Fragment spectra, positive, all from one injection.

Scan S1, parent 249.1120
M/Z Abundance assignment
99.044 3.4
105.070 3.5 C8H9+ loss of C6H8O4
129.070 7.1 C10H9+ loss of C4H8O4
131.086 12.4 C10H11+ loss of C4H6O4
143.086 3.0
145.065 3.0 C10H9O+ loss of C4H8O3
157.065 5.5 C11H9O+ loss of C3H8O3
159.080 23.0 C11H11O+ loss of C3H6O3
160.084 3.5
161.096 7.8 C11H13O+ loss of C3H4O3
170.072 3.2
171.080 5.4 C12H11O+ loss of C2H6O3
187.075 18.8 C12H11O2+ loss of C2H6O2
188.079 3.4
189.091 11.0 C12H13O2+ loss of C2H4O2
199.075 3.0 C13H11O2+ loss of CH6O2
204.078 11.1 C12H12O3+•
205.084 2.9
216.078 3.2 C13H12O3+•
221.117 3.5
231.101 8.1 C14H15O3+ loss of H2O
249.112 100.0 C14H17O4+ (precursor)
Which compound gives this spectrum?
Level 3: related to the [M+H-H2O]+ ion of 1-[3-hydroxy-2-(2-hydroxypropan-2-yl)-2,3-dihydro-1-benzofuran-5-yl]ethanone, CC(=O)c1ccc2c(c1)C(O)C(C(C)(C)O)O2, with +CH2O (+30.0106 Da). Ion formula C14H17O4+. The formula is firmer than the structure. Observed at 2.9 min.

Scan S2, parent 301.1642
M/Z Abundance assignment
79.055 31.4 C6H7+
81.070 35.4 C6H9+
93.070 52.7 C7H9+
97.065 32.3 C6H9O+
99.045 31.5 C5H7O2+
107.049 34.3 C7H7O+ loss of C8H18O5
107.086 30.3 C8H11+ loss of C7H14O6
121.101 100.0
135.117 51.0 C10H15+ loss of C5H10O6
139.112 37.8 C9H15O+ loss of C6H10O5
145.101 52.4 C11H13+ loss of C4H12O6
163.112 99.5 C11H15O+ loss of C4H10O5
173.096 37.0 C12H13O+ loss of C3H12O5
181.122 40.4 C11H17O2+ loss of C4H8O4
183.102 33.7 C10H15O3+ loss of C5H10O3
191.107 43.1 C12H15O2+ loss of C3H10O4
209.117 54.3 C12H17O3+ loss of C3H8O3
227.127 40.7 C12H19O4+ loss of C3H6O2
245.138 65.0 C12H21O5+ loss of C3H4O
249.148 32.7
267.159 65.8
301.164 92.3 C15H25O6+ (precursor)
What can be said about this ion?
Ion formula C15H25O6+; adduct and structure open. Observed at 2.6 min.

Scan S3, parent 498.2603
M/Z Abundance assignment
86.097 6.3 C5H12N+
136.062 5.2
137.060 6.4 C8H9O2+
145.028 21.7 C9H5O2+
151.039 13.4 C8H7O3+
157.108 7.3
177.055 100.0 C10H9O3+
178.058 11.6
181.050 4.4 C9H9O4+
234.112 62.4 C13H16NO3+
235.116 9.8
248.128 11.7 C14H18NO3+
305.184 6.2
322.212 33.5 C17H28N3O3+ loss of C10H8O3
323.215 7.7
325.108 4.4 C19H17O5+ loss of C8H19N3O
481.234 17.3 C27H33N2O6+ loss of NH3
482.237 6.2
498.260 68.4 C27H36N3O6+ (precursor)
What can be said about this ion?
Ion formula C27H36N3O6+; adduct and structure open. Likely class: Phenols. Observed at 2.7 min.

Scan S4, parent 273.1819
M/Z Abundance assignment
83.061 12.9 C4H7N2+ loss of C9H18O4
84.045 21.5 C4H6NO+ loss of C9H19NO3
101.071 7.1 C4H9N2O+ loss of C9H16O3
109.101 4.1 C8H13+ loss of C5H12N2O4
127.112 7.2 C8H15O+ loss of C5H10N2O3
129.066 35.6 C5H9N2O2+ loss of C8H16O2
130.050 100.0 C5H8NO3+ loss of C8H17NO
131.054 6.7
144.138 12.3 C8H18NO+ loss of C5H7NO3
147.076 33.3 C5H11N2O3+ loss of C8H14O
221.154 5.2
237.148 6.0
239.164 10.1
273.183 4.5 C13H25N2O4+ (precursor)
What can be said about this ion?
Ion formula C13H25N2O4+; adduct and structure open. Observed at 3.2 min.

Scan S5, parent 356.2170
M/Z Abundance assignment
84.045 10.7 C4H6NO+
86.097 100.0 C5H12N+
87.100 5.2
129.066 14.2 C5H9N2O2+
132.102 67.4 C6H14NO2+
133.106 4.7
153.055 7.6 C8H9O3+
197.129 44.7 C10H17N2O2+ loss of C7H13NO3
198.132 6.4
199.180 8.7 C11H23N2O+ loss of C6H7NO4
Which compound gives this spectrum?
Ion formula C17H30N3O5+; adduct and structure open. Observed at 2.7 min.

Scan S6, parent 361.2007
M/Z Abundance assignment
81.071 11.5
83.050 11.6 C5H7O+
85.030 20.8
85.065 18.1 C5H9O+
93.071 11.4
95.050 13.3 C6H7O+
95.086 14.9 C7H11+
99.046 16.6
107.086 16.9 C8H11+
109.065 12.8 C7H9O+
123.081 13.5
125.098 17.1
127.075 11.6 C7H11O2+
135.081 12.3
167.070 100.0 C9H11O3+ loss of C12H18O2
217.087 14.1 C13H13O3+ loss of C8H16O2
217.122 19.2 C14H17O2+ loss of C7H12O3
235.133 39.7 C14H19O3+ loss of C7H10O2
259.133 36.9 C16H19O3+ loss of C5H10O2
301.149 25.1
319.154 21.3 C18H23O5+ loss of C3H6
343.190 43.8 C21H27O4+ loss of H2O
What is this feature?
Ion formula C21H29O5+; adduct and structure open. Observed at 3.4 min.

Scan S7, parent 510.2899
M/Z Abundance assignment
93.071 18.6
97.102 30.3 C7H13+
99.044 19.9 C5H7O2+
107.086 37.7 C8H11+
109.065 16.4 C7H9O+
121.101 41.6
123.081 19.1
125.096 66.7
131.087 17.6
137.060 17.0 C8H9O2+
149.096 30.2 C10H13O+
167.070 21.3 C9H11O3+
167.106 38.9 C10H15O2+
185.120 21.1 C13H15N+•
189.112 55.7 C9H17O4+
227.128 74.4 C12H19O4+
245.138 100.0 C12H21O5+
246.142 17.3
305.159 56.4 C14H25O7+
457.242 21.8 C23H37O9+ loss of 2 H2O + NH3
475.252 66.4 C23H39O10+ loss of H2O + NH3
476.257 21.4
What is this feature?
Ion formula C23H44NO11+; adduct and structure open. Observed at 3.6 min.

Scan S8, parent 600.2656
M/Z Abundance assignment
86.097 8.4
163.075 5.4 C10H11O2+
167.070 26.7 C9H11O3+
187.075 5.2 C12H11O2+
193.086 7.1 C11H13O3+
249.112 100.0 C14H17O4+
250.115 16.1
405.191 6.8 C22H29O7+ loss of C6H13NO6
What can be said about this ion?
Ion formula C28H42NO13+; adduct and structure open. Observed at 2.4 min.

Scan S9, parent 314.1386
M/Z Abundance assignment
93.070 4.0 C7H9+
99.044 4.1
109.065 4.3
121.065 30.9 C8H9O+ loss of C10H11NO3
125.096 4.0
145.028 23.8 C9H5O2+ loss of C9H15NO2
149.060 8.4
151.039 7.0
177.055 100.0 C10H9O3+ loss of C8H11NO
178.058 13.0
314.138 22.8 C18H20NO4+ (precursor)
What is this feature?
C18H19NO4, [M+H]+: feruloyltyramine or an isomer (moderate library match). COc1cc(C=CC(O)=NCCc2ccc(O)cc2)ccc1O. Observed at 3.2 min.

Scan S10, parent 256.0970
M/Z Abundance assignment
165.070 8.7 C13H9+ loss of C2H5NO3
182.096 70.1 C13H12N+ loss of C2H2O3
183.100 11.1
210.091 36.0 C14H12NO+ loss of CH2O2
211.095 7.5
228.102 100.0 C14H14NO2+ loss of CO
229.105 18.9
256.096 4.1 C15H14NO3+ (precursor)
Identity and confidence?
Ion formula C15H14NO3+; adduct and structure open. Observed at 3.2 min.

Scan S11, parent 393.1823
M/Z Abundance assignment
81.071 28.2 C6H9+
85.065 35.7 C5H9O+
93.070 24.1
95.050 29.3
95.086 28.3 C7H11+
97.065 29.4 C6H9O+
99.045 36.9 C5H7O2+
107.086 35.8
109.065 36.9
123.081 29.8
125.096 76.9
133.101 26.4
135.082 29.4
149.025 24.3 C5H6FO4+
149.096 29.0 C10H13O+
153.091 26.2 C9H13O2+
163.112 24.9 C11H15O+
189.115 46.8 C12H15NO+•
205.122 36.1 C13H17O2+ loss of C7H9FN2O3
217.147 26.9
245.138 100.0 C12H21O5+ loss of C8H5FN2
359.211 37.5
Identity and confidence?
Best formula C20H25FN2O5 as [M+H]+; not identified further. Observed at 3.4 min.

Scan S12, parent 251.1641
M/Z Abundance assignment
81.070 24.1 C6H9+ loss of C9H14O3
85.065 46.6 C5H9O+ loss of C10H14O2
93.070 75.9 C7H9+ loss of C8H14O3
95.086 28.7 C7H11+ loss of C8H12O3
99.044 44.8 C5H7O2+ loss of C10H16O
105.070 28.3 C8H9+ loss of C7H14O3
107.086 32.9 C8H11+ loss of C7H12O3
109.065 43.8 C7H9O+ loss of C8H14O2
111.081 60.4 C7H11O+ loss of C8H12O2
123.081 53.5
125.096 58.2
133.101 75.1
135.080 32.1
145.101 21.8 C11H13+ loss of C4H10O3
149.096 24.1 C10H13O+ loss of C5H10O2
151.112 52.4 C10H15O+ loss of C5H8O2
169.122 95.1 C10H17O2+ loss of C5H6O
175.112 46.1 C12H15O+ loss of C3H8O2
193.122 24.0 C12H17O2+ loss of C3H6O
215.143 25.7 C15H19O+ loss of 2 H2O
233.154 52.2 C15H21O2+ loss of H2O
251.164 100.0 C15H23O3+ (precursor)
Best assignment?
Ion formula C15H23O3+; adduct and structure open. Observed at 2.7 min.

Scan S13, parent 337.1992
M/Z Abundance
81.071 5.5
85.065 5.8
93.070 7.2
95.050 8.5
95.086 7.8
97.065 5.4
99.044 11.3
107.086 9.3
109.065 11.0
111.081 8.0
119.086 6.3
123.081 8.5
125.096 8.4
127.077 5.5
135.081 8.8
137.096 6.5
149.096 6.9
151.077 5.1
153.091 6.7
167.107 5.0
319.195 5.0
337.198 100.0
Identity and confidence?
Unknown. Observed at 3.2 min.

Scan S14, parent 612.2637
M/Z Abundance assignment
151.039 100.0 C8H7O3+
152.042 9.3
169.049 15.2 C8H9O4+
181.052 4.3
184.073 9.6
193.086 5.2 C11H13O3+
247.133 4.8 C15H19O3+
265.143 31.7 C15H21O4+
266.147 5.4
295.087 6.0
313.091 16.1 C14H17O8+
Identity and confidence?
Ion C29H42NO13+, likely [M+NH4]+ of C29H38O13; structure open. Observed at 3.0 min.
Possible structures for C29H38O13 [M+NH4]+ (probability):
0.44 COc1cc(C(=O)OCC2OC(OC3CC4(C)COC(C)(C3)C4(O)C=CC(C)=CC(=O)O)C(O)C(O)C2O)ccc1O
0.56 none of these

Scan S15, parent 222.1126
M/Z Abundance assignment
82.066 41.9 C5H8N+ loss of C7H8O3
94.066 18.1 C6H8N+ loss of C6H8O3
95.050 20.3 C6H7O+ loss of C6H9NO2
95.086 6.5 C7H11+ loss of C5H5NO3
99.044 7.3 C5H7O2+ loss of C7H9NO
107.086 6.5 C8H11+ loss of C4H5NO3
109.065 8.9 C7H9O+ loss of C5H7NO2
110.060 48.6 C6H8NO+ loss of C6H8O2
113.060 17.6 C6H9O2+ loss of C6H7NO
123.081 7.1
137.060 9.0 C8H9O2+ loss of C4H7NO
138.055 100.0 C7H8NO2+ loss of C5H8O
139.059 7.9
148.112 32.6 C10H14N+ loss of C2H2O3
162.091 18.4 C10H12NO+ loss of C2H4O2
163.112 7.0 C11H15O+ loss of CHNO2
164.107 9.0 C10H14NO+ loss of C2H2O2
187.112 7.1
194.117 90.5 C11H16NO2+ loss of CO
195.121 12.7
205.122 14.0
222.112 15.5 C12H16NO3+ (precursor)
Annotation?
Ion formula C12H16NO3+; adduct and structure open. Observed at 3.1 min.

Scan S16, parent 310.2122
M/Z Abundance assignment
81.070 5.4 C6H9+
83.050 9.7 C5H7O+
93.070 6.1 C7H9+
95.086 7.0 C7H11+
99.044 9.1 C5H7O2+
107.086 9.0 C8H11+
109.065 6.0 C7H9O+
109.101 5.6 C8H13+
110.072 100.0 C5H8N3+
119.086 5.5 C9H11+ loss of C7H17N3O3
123.081 8.3
125.096 29.3
127.075 5.9 C7H11O2+ loss of C9H17N3O
127.112 7.2 C8H15O+ loss of C8H13N3O2
149.096 6.9 C10H13O+ loss of C6H15N3O2
155.107 6.6 C9H15O2+ loss of C7H13N3O
156.077 80.3 C6H10N3O2+ loss of C10H18O
193.159 5.3 C13H21O+ loss of C3H7N3O2
264.207 8.2 C15H26N3O+ loss of CH2O2
275.200 6.8
293.210 6.7
310.212 31.6 C16H28N3O3+ (precursor)
Annotation?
Ion C16H28N3O3+, likely [M+H]+ of C16H27N3O3; structure open. Likely class: Carboxylic acids and derivatives. Observed at 3.5 min.
Possible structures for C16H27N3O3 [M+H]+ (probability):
0.17 C10:0 N-Acyl Histidine, CCCCCCCCCC(=O)NC(Cc1cnc[nH]1)C(=O)O
0.83 none of these

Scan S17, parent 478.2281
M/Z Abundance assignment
85.029 37.3 C4H5O2+
86.097 28.9
87.045 39.1 C4H7O2+
89.060 11.6 C4H9O2+
97.029 69.3 C5H5O2+
107.049 73.5 C7H7O+
115.039 100.0 C5H7O3+
120.081 18.3
127.041 15.3
131.129 11.5
133.050 76.0 C5H9O4+
145.050 20.7 C6H9O4+
149.060 34.8 C9H9O2+
149.096 39.3 C10H13O+
150.078 13.0
173.098 16.8
191.109 12.1
203.070 14.7 C12H11O3+
215.107 12.4 C14H15O2+
245.117 14.5 C15H17O3+
276.158 26.4
291.163 32.8
What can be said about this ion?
Ion formula C21H36NO11+; adduct and structure open. Observed at 2.3 min.

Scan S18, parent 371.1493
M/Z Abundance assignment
99.044 11.1 C5H7O2+
107.086 11.1 C8H11+
109.065 9.9 C7H9O+
123.081 13.0
125.096 15.8
147.044 31.3 C9H7O2+
179.034 93.8 C9H7O4+ loss of C12H16O2
180.037 9.2
183.102 10.0 C10H15O3+ loss of C11H8O3
191.034 28.2 C10H7O4+ loss of C11H16O2
197.044 21.9 C9H9O5+ loss of C12H14O
209.153 12.0
233.081 90.9 C13H13O4+ loss of C8H10O2
234.084 15.6
251.091 31.6 C13H15O5+ loss of C8H8O
291.195 8.9
299.091 20.0 C17H15O5+ loss of C4H8O
309.206 8.3
311.092 17.5 C18H15O5+ loss of C3H8O
353.138 49.0 C21H21O5+ loss of H2O
354.141 13.0
371.149 100.0 C21H23O6+ (precursor)
What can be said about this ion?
Ion formula C21H23O6+; adduct and structure open. Observed at 3.4 min.

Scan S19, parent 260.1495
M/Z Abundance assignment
99.044 13.0 C5H7O2+ loss of C7H15NO3
107.086 13.4 C8H11+ loss of C4H11NO5
109.102 29.6 C8H13+ loss of C4H9NO5
119.086 9.7 C9H11+ loss of C3H11NO5
123.081 18.9
125.096 35.5
127.112 31.6 C8H15O+ loss of C4H7NO4
143.107 100.0 C8H15O2+ loss of C4H7NO3
144.110 10.5
151.112 14.3 C10H15O+ loss of C2H7NO4
161.096 9.3 C11H13O+ loss of CH9NO4
165.091 13.0 C10H13O2+ loss of C2H9NO3
179.107 18.8 C11H15O2+ loss of CH7NO3
183.102 49.3 C10H15O3+ loss of C2H7NO2
191.143 8.4
207.102 61.6 C12H15O3+ loss of 2 H2O + NH3
207.137 11.4
208.105 9.1
209.154 27.9
225.112 17.9 C12H17O4+ loss of H2O + NH3
227.164 45.1
243.122 40.1 C12H19O5+ loss of NH3
What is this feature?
Ion C12H22NO5+, likely [M+NH4]+ of C12H18O5; structure open. Observed at 2.5 min.

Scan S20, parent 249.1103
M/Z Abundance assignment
81.070 6.1 C6H9+ loss of C6H9NaO4
85.065 8.9 C5H9O+ loss of C7H9NaO3
93.070 7.9 C7H9+ loss of C5H9NaO4
95.050 6.4 C6H7O+ loss of C6H11NaO3
99.046 8.4
105.071 6.6
107.051 8.9
107.087 6.8
109.066 8.0
121.065 5.9 C8H9O+ loss of C4H9NaO3
121.103 5.8
123.081 9.0
133.101 8.6
145.103 7.3
149.096 6.9 C10H13O+ loss of C2H5NaO3
157.103 6.6
163.112 5.7 C11H15O+ loss of CH3NaO3
175.112 7.2 C12H15O+ loss of H3NaO3
189.055 7.9
231.102 7.0
233.154 5.6
249.110 100.0 C12H18NaO4+ (precursor)
What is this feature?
Ion formula C12H18NaO4+; adduct and structure open. Another ion of the same compound would help confirm this. Observed at 3.4 min.

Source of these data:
Listed for the study as a whole: Homo sapiens, environmental samples
Acquired on: Orbitrap (Q-Exactive)
Study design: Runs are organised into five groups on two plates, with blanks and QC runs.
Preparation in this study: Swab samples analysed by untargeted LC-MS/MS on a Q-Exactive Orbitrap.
Material: swab
Accession: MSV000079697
